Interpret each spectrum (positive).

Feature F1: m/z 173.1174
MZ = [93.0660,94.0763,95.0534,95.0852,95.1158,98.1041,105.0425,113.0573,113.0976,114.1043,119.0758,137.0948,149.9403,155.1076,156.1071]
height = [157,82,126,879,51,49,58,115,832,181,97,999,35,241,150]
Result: Ion C9H17O3+, likely [M+H]+ of C9H16O3; structure open. (p = 0.89). RT = 3.6 min.
Annotated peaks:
  95.0852 C7H11+ loss of C2H6O3
  113.0976 C7H13O+ loss of C2H4O2
  137.0948 C9H13O+ loss of 2 H2O
  155.1076 C9H15O2+ loss of H2O

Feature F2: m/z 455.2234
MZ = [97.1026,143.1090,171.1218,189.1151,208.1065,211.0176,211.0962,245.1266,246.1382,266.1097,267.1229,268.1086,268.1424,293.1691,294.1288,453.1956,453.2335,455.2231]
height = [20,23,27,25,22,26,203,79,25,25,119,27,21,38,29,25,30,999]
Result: Best ion formula, uncertain: C21H36NaO9+. RT = 4.3 min.
Annotated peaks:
  97.1026 C7H13+
  293.1691 C15H26NaO4+ loss of C6H10O5
  455.2231 precursor

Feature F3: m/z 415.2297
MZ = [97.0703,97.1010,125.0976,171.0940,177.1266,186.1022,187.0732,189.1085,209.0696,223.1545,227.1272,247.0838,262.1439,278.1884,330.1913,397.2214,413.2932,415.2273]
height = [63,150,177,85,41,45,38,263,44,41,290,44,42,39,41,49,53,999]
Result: Ion formula C21H35O8+; adduct and structure open. Possibly formed in the source. (p = 0.97). RT = 4.3 min.
Annotated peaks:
  97.1010 C7H13+
  125.0976 C8H13O+
  177.1266 C12H17O+
  187.0732 C12H11O2+
  223.1545 C10H23O5+ loss of C11H12O3
  227.1272 C12H19O4+ loss of C9H16O4
  247.0838 C10H15O7+ loss of C11H20O
  397.2214 C21H33O7+ loss of H2O

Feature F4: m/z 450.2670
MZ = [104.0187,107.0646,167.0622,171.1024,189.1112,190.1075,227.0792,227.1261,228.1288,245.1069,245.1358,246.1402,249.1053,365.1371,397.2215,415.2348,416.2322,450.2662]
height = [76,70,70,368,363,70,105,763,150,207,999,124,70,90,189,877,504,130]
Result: Ion formula C21H40NO9+; adduct and structure open. Class: Glycerolipids. (p = 1.00). RT = 4.3 min.
Annotated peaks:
  171.1024 C9H15O3+
  189.1112 C9H17O4+
  190.1075 C8H16NO4+
  227.1261 C12H19O4+
  245.1358 C12H21O5+
  397.2215 C21H33O7+ loss of 2 H2O + NH3
  415.2348 C21H35O8+ loss of H2O + NH3
  416.2322 C20H34NO8+ loss of CH6O
  450.2662 precursor

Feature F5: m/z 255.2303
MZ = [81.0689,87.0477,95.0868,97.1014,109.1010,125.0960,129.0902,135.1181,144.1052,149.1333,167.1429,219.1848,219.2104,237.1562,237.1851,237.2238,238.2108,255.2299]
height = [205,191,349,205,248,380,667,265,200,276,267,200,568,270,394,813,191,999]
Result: Ion formula C16H31O2+; adduct and structure open. (p = 0.99). RT = 5.7 min.
Annotated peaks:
  81.0689 C6H9+ loss of C10H22O2
  95.0868 C7H11+ loss of C9H20O2
  97.1014 C7H13+ loss of C9H18O2
  109.1010 C8H13+ loss of C8H18O2
  125.0960 C8H13O+ loss of C8H18O
  129.0902 C7H13O2+ loss of C9H18
  135.1181 C10H15+ loss of C6H16O2
  167.1429 C11H19O+ loss of C5H12O
  219.2104 C16H27+ loss of 2 H2O
  237.2238 C16H29O+ loss of H2O
  255.2299 precursor

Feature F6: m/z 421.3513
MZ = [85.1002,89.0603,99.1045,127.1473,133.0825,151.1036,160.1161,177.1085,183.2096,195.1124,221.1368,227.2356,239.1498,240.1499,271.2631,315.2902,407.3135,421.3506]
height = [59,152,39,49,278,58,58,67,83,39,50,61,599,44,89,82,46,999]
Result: Ion C23H49O6+, likely [M+H]+ of C23H48O6; structure open. Class: Organooxygen compounds. (p = 0.91). RT = 6.6 min.
Annotated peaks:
  85.1002 C6H13+
  127.1473 C9H19+
  183.2096 C13H27+
  227.2356 C15H31O+ loss of C8H18O5
  239.1498 C10H23O6+ loss of C13H26
  271.2631 C17H35O2+ loss of C6H14O4
  315.2902 C19H39O3+ loss of C4H10O3
  421.3506 precursor
Chance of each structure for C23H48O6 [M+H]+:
  2-[2-[2-[2-(2-tridecoxyethoxy)ethoxy]ethoxy]ethoxy]ethanol, CCCCCCCCCCCCCOCCOCCOCCOCCOCCO: 0.38
  CCCCCCCC(CCCCC)OCCOCCOCCOCCOCCO: 0.06
  CCCCCCCOCCOCCOCCOCCOCCOCCCCCC: 0.06
  CCCCCCCCC(CCCC)OCCOCCOCCOCCOCCO: 0.04
  none of these: 0.46

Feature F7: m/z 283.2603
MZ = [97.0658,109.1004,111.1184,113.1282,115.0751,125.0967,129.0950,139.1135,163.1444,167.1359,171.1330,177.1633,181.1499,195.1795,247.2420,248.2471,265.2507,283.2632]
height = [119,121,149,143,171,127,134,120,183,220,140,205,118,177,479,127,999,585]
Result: Ion formula C18H35O2+; adduct and structure open. (p = 0.96). RT = 7.8 min.
Annotated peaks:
  97.0658 C6H9O+ loss of C12H26O
  109.1004 C8H13+ loss of C10H22O2
  111.1184 C8H15+ loss of C10H20O2
  115.0751 C6H11O2+ loss of C12H24
  125.0967 C8H13O+ loss of C10H22O
  139.1135 C9H15O+ loss of C9H20O
  247.2420 C18H31+ loss of 2 H2O
  265.2507 C18H33O+ loss of H2O
  283.2632 precursor
Chance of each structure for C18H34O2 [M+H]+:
  5-tetradecyloxolan-2-one, CCCCCCCCCCCCCCC1CCC(=O)O1: 0.10
  none of these: 0.90

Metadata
Source given for the study: environmental samples
Mass spectrometer: maXis
Method: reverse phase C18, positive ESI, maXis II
Treatment: cadaver decomposition
Material: soil swab near human cadaver
Setting: semi-arid steppe facility
Data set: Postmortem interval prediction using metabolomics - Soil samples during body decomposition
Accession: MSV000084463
